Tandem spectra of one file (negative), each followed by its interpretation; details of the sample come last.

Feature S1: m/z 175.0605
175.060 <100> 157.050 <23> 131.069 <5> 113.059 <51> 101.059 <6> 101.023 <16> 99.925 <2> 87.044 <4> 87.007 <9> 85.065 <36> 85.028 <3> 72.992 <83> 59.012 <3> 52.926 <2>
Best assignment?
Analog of Malic acid (O=C(O)CC(O)C(=O)O); mass difference +42.0470, +C3H6. Formula C7H12O5, [M-H]-. The link is tentative. tR 2.9 min. Collision energy 40.
Peak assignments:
m/z 175.060 precursor
m/z 157.050 C7H9O4-
m/z 131.069 C6H11O3-
m/z 113.059 C6H9O2-
m/z 101.059 C5H9O2-
m/z 87.007 C3H3O3-
m/z 85.065 C5H9O-
m/z 72.992 C2HO3-
m/z 59.012 C2H3O2-

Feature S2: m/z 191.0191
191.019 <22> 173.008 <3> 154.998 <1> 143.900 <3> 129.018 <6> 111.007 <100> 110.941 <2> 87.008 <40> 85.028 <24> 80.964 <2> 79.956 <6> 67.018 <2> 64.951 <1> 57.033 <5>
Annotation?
Level 2: Citric acid | C6H8O7 | [M-H]- | O=C(O)CC(O)(CC(=O)O)C(=O)O. Class: Carboxylic acids and derivatives. tR 2.9 min. Collision energy 40.
Peak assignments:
m/z 191.019 precursor
m/z 173.008 C6H5O6-
m/z 129.018 C5H5O4-
m/z 111.007 C5H3O3-
m/z 87.008 C3H3O3-
m/z 85.028 C4H5O2-
m/z 57.033 C3H5O-

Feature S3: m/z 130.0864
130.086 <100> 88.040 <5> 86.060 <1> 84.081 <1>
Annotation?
The ion is C6H12NO2-. Class: Carboxylic acids and derivatives. Possibly formed in the source. (p = 1.00). tR 2.9 min. Collision energy 40.
Peak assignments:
m/z 130.086 precursor
m/z 88.040 C3H6NO2-
m/z 86.060 C4H8NO-
m/z 84.081 C5H10N-

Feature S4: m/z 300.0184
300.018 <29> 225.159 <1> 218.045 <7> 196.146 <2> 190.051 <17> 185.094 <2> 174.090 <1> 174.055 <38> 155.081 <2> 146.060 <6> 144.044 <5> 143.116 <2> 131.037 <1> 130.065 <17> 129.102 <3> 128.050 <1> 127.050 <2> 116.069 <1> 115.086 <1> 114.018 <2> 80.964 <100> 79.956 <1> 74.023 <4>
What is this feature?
Ion C11H10NO7S-, likely [M-H]- of C11H11NO7S; structure open. (p = 0.92). tR 2.9 min. Collision energy 40.
Peak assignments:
m/z 300.018 precursor
m/z 218.045 C11H8NO4-
m/z 190.051 C10H8NO3-
m/z 174.055 C10H8NO2-
m/z 146.060 C9H8NO-
m/z 144.044 C9H6NO-
m/z 130.065 C9H8N-
m/z 80.964 HO3S-
m/z 74.023 C2H4NO2-

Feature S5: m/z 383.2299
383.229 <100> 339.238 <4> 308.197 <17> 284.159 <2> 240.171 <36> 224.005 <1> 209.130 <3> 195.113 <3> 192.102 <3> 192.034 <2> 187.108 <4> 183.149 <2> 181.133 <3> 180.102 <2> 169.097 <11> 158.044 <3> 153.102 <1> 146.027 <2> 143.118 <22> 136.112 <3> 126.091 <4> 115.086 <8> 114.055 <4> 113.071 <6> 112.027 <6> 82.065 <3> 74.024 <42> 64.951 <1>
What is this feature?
Ion C18H31N4O5-, likely [M-H]- of C18H32N4O5; structure open. Class: Polypeptides. (p = 0.98). tR 2.9 min. Collision energy 40.
Peak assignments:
m/z 383.229 precursor
m/z 339.238 C17H31N4O3-
m/z 284.159 C13H22N3O4-
m/z 195.113 C10H15N2O2-
m/z 192.102 C11H14NO2-
m/z 187.108 C8H15N2O3-
m/z 181.133 C10H17N2O-
m/z 169.097 C8H13N2O2-
m/z 158.044 C6H8NO4-
m/z 143.118 C7H15N2O-
m/z 136.112 C9H14N-
m/z 126.091 C7H12NO-
m/z 115.086 C5H11N2O-
m/z 114.055 C5H8NO2-
m/z 113.071 C5H9N2O-
m/z 82.065 C5H8N-
m/z 74.024 C2H4NO2-

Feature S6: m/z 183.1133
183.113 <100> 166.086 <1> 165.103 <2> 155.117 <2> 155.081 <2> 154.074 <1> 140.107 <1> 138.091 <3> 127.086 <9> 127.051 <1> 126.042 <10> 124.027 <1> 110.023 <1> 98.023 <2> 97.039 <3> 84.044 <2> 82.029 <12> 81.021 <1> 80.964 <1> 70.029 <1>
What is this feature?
The ion is C9H15N2O2-. Class: Carboxylic acids and derivatives. (p = 1.00). tR 2.9 min. Collision energy 40.
Peak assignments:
m/z 183.113 precursor
m/z 166.086 C9H12NO2-
m/z 165.103 C9H13N2O-
m/z 155.117 C8H15N2O-
m/z 155.081 C7H11N2O2-
m/z 140.107 C8H14NO-
m/z 138.091 C8H12NO-
m/z 127.086 C6H11N2O-
m/z 127.051 C5H7N2O2-
m/z 110.023 C5H4NO2-
m/z 98.023 C4H4NO2-
m/z 97.039 C4H5N2O-
m/z 84.044 C4H6NO-
m/z 82.029 C4H4NO-
m/z 70.029 C3H4NO-

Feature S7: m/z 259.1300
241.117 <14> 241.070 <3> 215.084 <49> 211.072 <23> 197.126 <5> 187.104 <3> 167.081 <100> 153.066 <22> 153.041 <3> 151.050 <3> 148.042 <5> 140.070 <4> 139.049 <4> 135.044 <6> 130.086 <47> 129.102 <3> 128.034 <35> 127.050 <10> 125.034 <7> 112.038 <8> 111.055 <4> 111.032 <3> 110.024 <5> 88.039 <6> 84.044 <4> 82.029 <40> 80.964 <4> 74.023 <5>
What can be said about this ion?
The ion is C11H19N2O5-. Class: Carboxylic acids and derivatives. (p = 1.00). tR 2.9 min. Collision energy 40.
Peak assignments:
m/z 241.117 C11H17N2O4-
m/z 211.072 C9H11N2O4-
m/z 197.126 C10H17N2O2-
m/z 167.081 C8H11N2O2-
m/z 153.066 C7H9N2O2-
m/z 140.070 C7H10NO2-
m/z 135.044 C8H7O2-
m/z 130.086 C6H12NO2-
m/z 128.034 C5H6NO3-
m/z 127.050 C5H7N2O2-
m/z 125.034 C5H5N2O2-
m/z 112.038 C5H6NO2-
m/z 111.055 C5H7N2O-
m/z 110.024 C5H4NO2-
m/z 88.039 C3H6NO2-
m/z 82.029 C4H4NO-
m/z 74.023 C2H4NO2-

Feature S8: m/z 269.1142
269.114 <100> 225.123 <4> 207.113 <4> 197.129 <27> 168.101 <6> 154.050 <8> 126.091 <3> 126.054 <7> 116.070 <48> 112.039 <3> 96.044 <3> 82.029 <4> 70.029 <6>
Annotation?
Ion C12H17N2O5-, likely [M-H]- of C12H18N2O5; structure open. Class: Carboxylic acids and derivatives. (p = 0.76). tR 2.9 min. Collision energy 40.
Peak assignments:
m/z 269.114 precursor
m/z 225.123 C11H17N2O3-
m/z 207.113 C11H15N2O2-
m/z 197.129 C10H17N2O2-
m/z 168.101 C9H14NO2-
m/z 154.050 C7H8NO3-
m/z 126.091 C7H12NO-
m/z 126.054 C6H8NO2-
m/z 116.070 C5H10NO2-
m/z 112.039 C5H6NO2-
m/z 96.044 C5H6NO-
m/z 82.029 C4H4NO-
m/z 70.029 C3H4NO-

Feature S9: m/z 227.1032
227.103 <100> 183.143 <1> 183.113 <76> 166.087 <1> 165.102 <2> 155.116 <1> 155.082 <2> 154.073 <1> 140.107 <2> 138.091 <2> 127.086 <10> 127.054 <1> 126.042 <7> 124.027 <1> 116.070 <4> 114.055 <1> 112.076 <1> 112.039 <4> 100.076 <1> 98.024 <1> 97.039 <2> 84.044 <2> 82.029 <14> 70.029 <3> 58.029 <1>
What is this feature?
The ion is C10H15N2O4-. Class: Carboxylic acids and derivatives. Possibly formed in the source. (p = 1.00). tR 2.9 min. Collision energy 40.
Peak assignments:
m/z 227.103 precursor
m/z 183.113 C9H15N2O2-
m/z 127.086 C6H11N2O-
m/z 116.070 C5H10NO2-
m/z 112.039 C5H6NO2-
m/z 82.029 C4H4NO-

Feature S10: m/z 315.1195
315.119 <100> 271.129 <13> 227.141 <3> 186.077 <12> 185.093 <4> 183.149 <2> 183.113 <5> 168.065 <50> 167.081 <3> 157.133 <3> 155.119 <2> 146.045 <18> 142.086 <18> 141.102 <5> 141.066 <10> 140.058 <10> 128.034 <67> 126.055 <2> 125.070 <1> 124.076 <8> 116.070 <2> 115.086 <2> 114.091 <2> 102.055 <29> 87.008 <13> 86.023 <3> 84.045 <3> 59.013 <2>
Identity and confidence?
The ion is C13H19N2O7-. Class: Carboxylic acids and derivatives. (p = 1.00). tR 2.9 min. Collision energy 40.
Peak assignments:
m/z 315.119 precursor
m/z 271.129 C12H19N2O5-
m/z 186.077 C8H12NO4-
m/z 185.093 C8H13N2O3-
m/z 183.113 C9H15N2O2-
m/z 168.065 C8H10NO3-
m/z 167.081 C8H11N2O2-
m/z 146.045 C5H8NO4-
m/z 142.086 C7H12NO2-
m/z 141.102 C7H13N2O-
m/z 141.066 C6H9N2O2-
m/z 128.034 C5H6NO3-
m/z 124.076 C7H10NO-
m/z 102.055 C4H8NO2-
m/z 87.008 C3H3O3-
m/z 86.023 C3H4NO2-
m/z 84.045 C4H6NO-

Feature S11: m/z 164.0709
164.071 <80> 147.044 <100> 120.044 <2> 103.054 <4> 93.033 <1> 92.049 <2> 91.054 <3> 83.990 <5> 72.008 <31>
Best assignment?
C9H11NO2, seen as [M-H]-; assigned to Phenylalanine, NC(Cc1ccccc1)C(=O)O. Class: Carboxylic acids and derivatives. (p = 0.97). tR 2.9 min. Collision energy 40.
Possible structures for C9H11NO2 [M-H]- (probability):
Phenylalanine, NC(Cc1ccccc1)C(=O)O: 0.97
none of these: 0.03
Peak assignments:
m/z 164.071 precursor
m/z 147.044 C9H7O2-
m/z 103.054 C8H7-
m/z 72.008 C2H2NO2-

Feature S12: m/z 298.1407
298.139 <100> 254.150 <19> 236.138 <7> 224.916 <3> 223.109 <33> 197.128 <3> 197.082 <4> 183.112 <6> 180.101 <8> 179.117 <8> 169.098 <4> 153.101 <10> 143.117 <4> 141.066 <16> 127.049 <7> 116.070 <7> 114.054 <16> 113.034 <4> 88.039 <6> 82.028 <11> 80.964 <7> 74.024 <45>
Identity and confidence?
The ion is C13H20N3O5-. Possibly formed in the source. (p = 1.00). tR 2.9 min. Collision energy 40.
Peak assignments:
m/z 298.139 precursor
m/z 254.150 C12H20N3O3-
m/z 236.138 C12H18N3O2-
m/z 197.128 C10H17N2O2-
m/z 183.112 C9H15N2O2-
m/z 180.101 C10H14NO2-
m/z 179.117 C10H15N2O-
m/z 153.101 C8H13N2O-
m/z 143.117 C7H15N2O-
m/z 141.066 C6H9N2O2-
m/z 127.049 C5H7N2O2-
m/z 116.070 C5H10NO2-
m/z 114.054 C5H8NO2-
m/z 113.034 C4H5N2O2-
m/z 88.039 C3H6NO2-
m/z 82.028 C4H4NO-
m/z 74.024 C2H4NO2-

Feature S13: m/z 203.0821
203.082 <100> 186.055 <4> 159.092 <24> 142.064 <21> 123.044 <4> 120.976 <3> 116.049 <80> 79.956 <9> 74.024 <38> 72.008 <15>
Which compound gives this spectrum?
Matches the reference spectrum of Tryptophan. Formula C11H12N2O2, ion [M-H]-, structure c1(CC(N)C(=O)O)c[nH]c2ccccc12. A positional isomer or stereoisomer could give the same spectrum. (Indoles and derivatives). tR 3.0 min. Collision energy 40.
Peak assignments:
m/z 203.082 precursor
m/z 186.055 C11H8NO2-
m/z 159.092 C10H11N2-
m/z 142.064 C10H8N-
m/z 116.049 C8H6N- (piece *c1c[nH]c2ccccc12)
m/z 74.024 C2H4NO2- glycinate
m/z 72.008 C2H2NO2-

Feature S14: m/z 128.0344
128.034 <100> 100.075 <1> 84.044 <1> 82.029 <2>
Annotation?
The ion is C5H6NO3-. Class: Carboxylic acids and derivatives. (p = 0.97). tR 3.0 min. Collision energy 40.
Peak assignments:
m/z 128.034 precursor
m/z 84.044 C4H6NO-
m/z 82.029 C4H4NO-

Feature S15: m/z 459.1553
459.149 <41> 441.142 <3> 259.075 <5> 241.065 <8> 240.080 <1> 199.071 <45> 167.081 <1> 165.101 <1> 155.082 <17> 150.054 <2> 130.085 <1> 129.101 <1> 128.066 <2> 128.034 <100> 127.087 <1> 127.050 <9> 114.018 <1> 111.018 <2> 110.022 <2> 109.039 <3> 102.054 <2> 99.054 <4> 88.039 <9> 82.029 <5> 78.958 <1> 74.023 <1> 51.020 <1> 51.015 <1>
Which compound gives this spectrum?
Ion C18H27N4O8S-, likely [M-H]- of C18H28N4O8S; structure open. (p = 0.94). tR 3.0 min. Collision energy 40.
Possible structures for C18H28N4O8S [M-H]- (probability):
CSCCC(NC(=O)C1CCC(=O)N1)C(=O)NC(CCC(=O)O)C(=O)NC(C)C(=O)O (in silico): 0.20
none of these: 0.80
Peak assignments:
m/z 459.149 precursor
m/z 259.075 C10H15N2O4S-
m/z 199.071 C8H11N2O4-
m/z 155.082 C7H11N2O2-
m/z 128.034 C5H6NO3-
m/z 127.050 C5H7N2O2-
m/z 88.039 C3H6NO2-
m/z 82.029 C4H4NO-

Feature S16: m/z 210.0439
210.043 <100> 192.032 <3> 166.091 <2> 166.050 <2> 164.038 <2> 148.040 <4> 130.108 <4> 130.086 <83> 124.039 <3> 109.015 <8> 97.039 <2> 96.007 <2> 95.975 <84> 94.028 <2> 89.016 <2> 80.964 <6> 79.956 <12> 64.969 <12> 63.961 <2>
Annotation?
Ion C6H12NO5S-, likely [M-H]- of C6H13NO5S; structure open. (p = 1.00). tR 3.0 min. Collision energy 40.
Possible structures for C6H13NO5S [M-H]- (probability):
4-methyl-2-(sulfoamino)pentanoic acid, CC(C)CC(NS(=O)(=O)O)C(=O)O: 0.30
3-methyl-2-(sulfoamino)pentanoic acid, CCC(C)C(NS(=O)(=O)O)C(=O)O: 0.21
none of these: 0.49
Peak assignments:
m/z 210.043 precursor
m/z 130.086 C6H12NO2-
m/z 80.964 HO3S-
m/z 64.969 HO2S-

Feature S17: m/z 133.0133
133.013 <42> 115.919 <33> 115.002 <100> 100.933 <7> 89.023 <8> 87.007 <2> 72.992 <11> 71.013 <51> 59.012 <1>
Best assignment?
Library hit: Malic acid; C4H6O5; [M-H]-; O=C(O)CC(O)C(=O)O. (Organic acids and derivatives / Hydroxy acids and derivatives). tR 3.0 min. Collision energy 40.
Peak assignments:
m/z 133.013 precursor
m/z 115.002 C4H3O4-
m/z 89.023 C3H5O3-
m/z 87.007 C3H3O3-
m/z 72.992 C2HO3-
m/z 71.013 C3H3O2-

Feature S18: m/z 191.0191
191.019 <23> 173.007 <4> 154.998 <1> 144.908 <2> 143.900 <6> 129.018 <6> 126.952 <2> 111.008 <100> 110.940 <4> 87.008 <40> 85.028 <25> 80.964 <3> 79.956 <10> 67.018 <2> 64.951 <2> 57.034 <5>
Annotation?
[M-H]- of Citric acid (C6H8O7); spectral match. O=C(O)CC(O)(CC(=O)O)C(=O)O No standard was run, so an isomer is possible. Class: Organic acids and derivatives > Carboxylic acids and derivatives. tR 3.0 min. Collision energy 40.
Peak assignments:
m/z 191.019 precursor
m/z 173.007 C6H5O6-
m/z 129.018 C5H5O4-
m/z 111.008 C5H3O3-
m/z 87.008 C3H3O3-
m/z 85.028 C4H5O2-
m/z 57.034 C3H5O-

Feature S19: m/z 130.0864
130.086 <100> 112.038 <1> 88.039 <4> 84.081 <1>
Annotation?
The ion is C6H12NO2-. (p = 0.99). tR 3.0 min. Collision energy 40.
Peak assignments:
m/z 130.086 precursor
m/z 88.039 C3H6NO2-
m/z 84.081 C5H10N-

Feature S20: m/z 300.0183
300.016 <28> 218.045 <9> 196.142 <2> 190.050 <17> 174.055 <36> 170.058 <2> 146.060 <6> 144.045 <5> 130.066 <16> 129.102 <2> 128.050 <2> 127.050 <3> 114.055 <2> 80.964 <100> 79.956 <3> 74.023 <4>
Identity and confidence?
Ion C11H10NO7S-, likely [M-H]- of C11H11NO7S; structure open. (p = 0.92). tR 3.0 min. Collision energy 40.
Peak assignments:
m/z 300.016 precursor
m/z 218.045 C11H8NO4-
m/z 190.050 C10H8NO3-
m/z 174.055 C10H8NO2-
m/z 146.060 C9H8NO-
m/z 144.045 C9H6NO-
m/z 130.066 C9H8N-
m/z 80.964 HO3S-

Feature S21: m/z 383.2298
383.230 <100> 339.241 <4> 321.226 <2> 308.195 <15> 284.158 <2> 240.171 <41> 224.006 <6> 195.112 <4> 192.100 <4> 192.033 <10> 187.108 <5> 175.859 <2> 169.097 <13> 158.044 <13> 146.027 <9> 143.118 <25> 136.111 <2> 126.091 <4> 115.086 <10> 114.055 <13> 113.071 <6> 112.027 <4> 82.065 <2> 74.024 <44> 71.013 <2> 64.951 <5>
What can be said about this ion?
Ion C18H31N4O5-, likely [M-H]- of C18H32N4O5; structure open. Class: Polypeptides. (p = 1.00). tR 3.0 min. Collision energy 40.
Peak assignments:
m/z 383.230 precursor
m/z 321.226 C17H29N4O2-
m/z 308.195 C16H26N3O3-
m/z 284.158 C13H22N3O4-
m/z 195.112 C10H15N2O2-
m/z 192.100 C11H14NO2-
m/z 187.108 C8H15N2O3-
m/z 169.097 C8H13N2O2-
m/z 158.044 C6H8NO4-
m/z 143.118 C7H15N2O-
m/z 136.111 C9H14N-
m/z 126.091 C7H12NO-
m/z 115.086 C5H11N2O-
m/z 114.055 C5H8NO2-
m/z 113.071 C5H9N2O-
m/z 82.065 C5H8N-
m/z 74.024 C2H4NO2-
m/z 71.013 C3H3O2-

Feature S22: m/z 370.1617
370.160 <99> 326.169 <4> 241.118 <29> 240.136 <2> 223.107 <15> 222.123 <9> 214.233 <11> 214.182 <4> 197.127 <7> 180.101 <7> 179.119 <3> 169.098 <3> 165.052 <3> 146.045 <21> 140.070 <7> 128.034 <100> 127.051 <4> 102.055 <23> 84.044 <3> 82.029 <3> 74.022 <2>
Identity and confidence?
The ion is C16H24N3O7-. Class: Polypeptides. (p = 1.00). tR 3.0 min. Collision energy 40.
Peak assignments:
m/z 370.160 precursor
m/z 326.169 C15H24N3O5-
m/z 241.118 C11H17N2O4-
m/z 223.107 C11H15N2O3-
m/z 222.123 C11H16N3O2-
m/z 197.127 C10H17N2O2-
m/z 180.101 C10H14NO2-
m/z 146.045 C5H8NO4-
m/z 140.070 C7H10NO2-
m/z 128.034 C5H6NO3-
m/z 102.055 C4H8NO2-
